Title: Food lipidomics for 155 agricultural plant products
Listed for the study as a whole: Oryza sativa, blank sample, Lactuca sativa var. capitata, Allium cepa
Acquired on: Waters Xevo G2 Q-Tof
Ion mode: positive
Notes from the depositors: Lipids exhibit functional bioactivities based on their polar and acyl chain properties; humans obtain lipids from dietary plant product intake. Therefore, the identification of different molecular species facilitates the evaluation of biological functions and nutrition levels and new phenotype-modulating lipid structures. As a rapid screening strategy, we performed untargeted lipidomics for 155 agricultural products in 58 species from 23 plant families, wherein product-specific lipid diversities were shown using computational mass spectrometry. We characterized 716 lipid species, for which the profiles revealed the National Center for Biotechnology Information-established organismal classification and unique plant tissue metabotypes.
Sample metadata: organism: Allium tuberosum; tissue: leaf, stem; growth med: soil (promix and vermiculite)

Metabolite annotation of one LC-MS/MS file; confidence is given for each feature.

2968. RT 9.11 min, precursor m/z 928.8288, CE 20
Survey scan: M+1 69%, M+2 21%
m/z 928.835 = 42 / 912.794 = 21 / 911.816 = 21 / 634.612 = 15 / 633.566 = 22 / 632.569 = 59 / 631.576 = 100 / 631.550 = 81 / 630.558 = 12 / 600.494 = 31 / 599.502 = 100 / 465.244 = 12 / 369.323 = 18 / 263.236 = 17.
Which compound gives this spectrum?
Ion formula C59H110NO6+; adduct and structure open. Likely class: Glycerolipids. (p = 0.94).
Fragment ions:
928.835 precursor
912.794 C58H106NO6+ (CH4 lost)
911.816 C59H107O6+ (NH3 lost)
634.612 C41H80NO3+
600.494 C38H66NO4+
599.502 C39H67O4+
263.236 C18H31O+

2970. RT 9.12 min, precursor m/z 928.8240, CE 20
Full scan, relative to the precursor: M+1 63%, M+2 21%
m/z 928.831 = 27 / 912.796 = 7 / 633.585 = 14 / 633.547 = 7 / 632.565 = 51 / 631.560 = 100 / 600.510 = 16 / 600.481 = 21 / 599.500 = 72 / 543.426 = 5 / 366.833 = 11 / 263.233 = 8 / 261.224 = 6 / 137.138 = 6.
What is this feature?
Ion formula C59H110NO6+; adduct and structure open. Likely class: Glycerolipids. (p = 0.98).
Fragment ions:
928.831 precursor
912.796 C58H106NO6+ (CH4 lost)
633.585 C41H77O4+
633.547 C40H73O5+
632.565 C40H74NO4+
631.560 C41H75O4+
599.500 C39H67O4+
261.224 C18H29O+

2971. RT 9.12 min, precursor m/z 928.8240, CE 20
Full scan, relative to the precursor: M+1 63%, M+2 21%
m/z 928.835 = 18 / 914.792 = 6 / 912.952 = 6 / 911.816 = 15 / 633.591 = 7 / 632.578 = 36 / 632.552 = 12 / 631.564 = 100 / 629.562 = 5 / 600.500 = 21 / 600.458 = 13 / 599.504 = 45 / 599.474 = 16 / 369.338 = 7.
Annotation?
Ion formula C59H110NO6+; adduct and structure open. Likely class: Glycerolipids. (p = 0.95).
Fragment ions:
928.835 precursor
911.816 C59H107O6+ (NH3 lost)
632.578 C37H78NO6+
631.564 C41H75O4+
600.500 C38H66NO4+
599.504 C39H67O4+
369.338 C23H45O3+
